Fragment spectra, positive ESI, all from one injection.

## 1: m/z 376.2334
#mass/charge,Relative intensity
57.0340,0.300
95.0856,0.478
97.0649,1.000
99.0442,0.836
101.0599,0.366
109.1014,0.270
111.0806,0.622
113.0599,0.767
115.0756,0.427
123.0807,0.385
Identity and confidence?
Ion C18H34NO7+, likely [M+NH4]+ of C18H30O7; structure open. Estimated probability 0.93. tR 255 s.
Peak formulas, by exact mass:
  57.0340: C3H5O+
  95.0856: C7H11+
  97.0649: C6H9O+
  99.0442: C5H7O2+
  101.0599: C5H9O2+
  109.1014: C8H13+
  111.0806: C7H11O+
  113.0599: C6H9O2+
  115.0756: C6H11O2+

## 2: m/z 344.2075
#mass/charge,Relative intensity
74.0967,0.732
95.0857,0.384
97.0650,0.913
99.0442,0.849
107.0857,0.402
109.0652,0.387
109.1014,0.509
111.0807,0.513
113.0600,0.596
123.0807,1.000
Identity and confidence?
Ion formula probably C17H30NO6+. Estimated probability 0.84. tR 240 s.
Peak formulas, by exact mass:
  95.0857: C7H11+
  97.0650: C6H9O+
  99.0442: C5H7O2+
  107.0857: C8H11+
  109.0652: C7H9O+
  109.1014: C8H13+
  111.0807: C7H11O+
  113.0600: C6H9O2+

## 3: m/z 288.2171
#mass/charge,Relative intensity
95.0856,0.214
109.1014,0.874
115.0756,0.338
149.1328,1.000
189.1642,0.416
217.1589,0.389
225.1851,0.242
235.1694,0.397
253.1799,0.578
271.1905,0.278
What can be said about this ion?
Composition C15H30NO4+; not identified further. Estimated probability 1.00. tR 238 s.
Peak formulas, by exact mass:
  95.0856: C7H11+
  109.1014: C8H13+
  115.0756: C6H11O2+
  149.1328: C11H17+
  189.1642: C14H21+
  217.1589: C15H21O+
  225.1851: C14H25O2+
  235.1694: C15H23O2+
  253.1799: C15H25O3+
  271.1905: C15H27O4+

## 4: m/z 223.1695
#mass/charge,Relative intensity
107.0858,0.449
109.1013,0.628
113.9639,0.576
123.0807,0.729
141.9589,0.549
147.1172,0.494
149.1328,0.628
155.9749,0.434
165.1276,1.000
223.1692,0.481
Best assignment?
Composition C14H23O2+; not identified further. Estimated probability 1.00. tR 247 s.
Peak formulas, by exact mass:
  107.0858: C8H11+
  109.1013: C8H13+
  147.1172: C11H15+
  149.1328: C11H17+
  165.1276: C11H17O+
  223.1692: C14H23O2+ precursor

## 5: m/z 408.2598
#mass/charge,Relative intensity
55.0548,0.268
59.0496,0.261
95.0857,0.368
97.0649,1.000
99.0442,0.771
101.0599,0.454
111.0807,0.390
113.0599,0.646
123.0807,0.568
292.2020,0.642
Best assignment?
Ion C19H38NO8+, likely [M+NH4]+ of C19H34O8; structure open. Estimated probability 0.95. tR 241 s.
Peak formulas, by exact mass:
  55.0548: C4H7+
  59.0496: C3H7O+
  95.0857: C7H11+
  97.0649: C6H9O+
  99.0442: C5H7O2+
  101.0599: C5H9O2+
  111.0807: C7H11O+
  113.0599: C6H9O2+

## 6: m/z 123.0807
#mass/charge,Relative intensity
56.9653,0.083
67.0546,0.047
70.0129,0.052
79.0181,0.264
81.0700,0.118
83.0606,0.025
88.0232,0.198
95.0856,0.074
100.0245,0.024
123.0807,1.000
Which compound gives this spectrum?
Ion C8H11O+, likely [M+H]+ of C8H10O; structure open. Estimated probability 0.98. tR 258 s.
Peak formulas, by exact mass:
  67.0546: C5H7+
  79.0181: C5H3O+
  81.0700: C6H9+
  95.0856: C7H11+

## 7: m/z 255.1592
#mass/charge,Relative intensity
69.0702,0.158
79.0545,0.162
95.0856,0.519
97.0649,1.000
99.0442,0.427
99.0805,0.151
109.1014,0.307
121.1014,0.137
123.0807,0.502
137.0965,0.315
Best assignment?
Ion C14H23O4+, likely [M+H]+ of C14H22O4; structure open. Estimated probability 0.92. tR 248 s.
Peak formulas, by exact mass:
  69.0702: C5H9+
  79.0545: C6H7+
  95.0856: C7H11+
  97.0649: C6H9O+
  99.0442: C5H7O2+
  99.0805: C6H11O+
  109.1014: C8H13+
  137.0965: C9H13O+

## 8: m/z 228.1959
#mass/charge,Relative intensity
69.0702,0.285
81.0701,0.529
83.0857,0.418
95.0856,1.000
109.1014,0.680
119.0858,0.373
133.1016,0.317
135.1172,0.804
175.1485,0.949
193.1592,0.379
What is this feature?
Composition C13H26NO2+; not identified further. Estimated probability 1.00. tR 257 s.
Peak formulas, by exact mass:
  69.0702: C5H9+
  81.0701: C6H9+
  83.0857: C6H11+
  95.0856: C7H11+
  109.1014: C8H13+
  119.0858: C9H11+
  133.1016: C10H13+
  135.1172: C10H15+
  175.1485: C13H19+
  193.1592: C13H21O+

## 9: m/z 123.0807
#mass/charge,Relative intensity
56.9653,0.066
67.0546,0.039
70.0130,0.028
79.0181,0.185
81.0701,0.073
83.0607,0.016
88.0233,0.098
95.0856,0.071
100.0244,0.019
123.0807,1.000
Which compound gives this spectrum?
Ion C8H11O+, likely [M+H]+ of C8H10O; structure open. Estimated probability 0.97. tR 237 s.
Peak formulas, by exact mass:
  67.0546: C5H7+
  79.0181: C5H3O+
  81.0701: C6H9+
  95.0856: C7H11+

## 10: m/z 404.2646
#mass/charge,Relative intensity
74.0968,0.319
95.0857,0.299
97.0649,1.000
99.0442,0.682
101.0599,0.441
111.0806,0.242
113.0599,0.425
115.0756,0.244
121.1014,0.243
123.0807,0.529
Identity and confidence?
Composition C20H38NO7+; not identified further. Estimated probability 0.97. tR 255 s.
Peak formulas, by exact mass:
  95.0857: C7H11+
  97.0649: C6H9O+
  99.0442: C5H7O2+
  101.0599: C5H9O2+
  111.0806: C7H11O+
  113.0599: C6H9O2+
  115.0756: C6H11O2+

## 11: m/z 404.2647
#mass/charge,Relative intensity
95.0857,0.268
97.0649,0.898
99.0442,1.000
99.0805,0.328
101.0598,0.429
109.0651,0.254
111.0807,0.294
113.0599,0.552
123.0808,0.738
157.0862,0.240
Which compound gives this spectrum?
Ion C20H38NO7+, likely [M+NH4]+ of C20H34O7; structure open. Estimated probability 0.96. tR 242 s.
Peak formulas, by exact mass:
  95.0857: C7H11+
  97.0649: C6H9O+
  99.0442: C5H7O2+
  99.0805: C6H11O+
  101.0598: C5H9O2+
  109.0651: C7H9O+
  111.0807: C7H11O+
  113.0599: C6H9O2+
  157.0862: C8H13O3+

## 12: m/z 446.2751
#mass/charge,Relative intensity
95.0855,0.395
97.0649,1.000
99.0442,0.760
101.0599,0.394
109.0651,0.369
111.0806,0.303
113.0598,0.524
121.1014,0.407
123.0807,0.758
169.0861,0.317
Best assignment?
Composition C22H40NO8+; not identified further. Estimated probability 0.99. tR 245 s.
Peak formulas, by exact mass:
  95.0855: C7H11+
  97.0649: C6H9O+
  99.0442: C5H7O2+
  101.0599: C5H9O2+
  109.0651: C7H9O+
  111.0806: C7H11O+
  113.0598: C6H9O2+
  169.0861: C9H13O3+

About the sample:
Sample origin: Mus musculus
Mass spectrometer: Q Exactive
Preparation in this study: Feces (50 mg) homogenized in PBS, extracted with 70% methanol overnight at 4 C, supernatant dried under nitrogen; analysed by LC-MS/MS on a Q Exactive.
Treatment: mono-colonized with Prevotella buccae
Material: feces
Project: Mono-Colonized GF Reporter Mice
Repository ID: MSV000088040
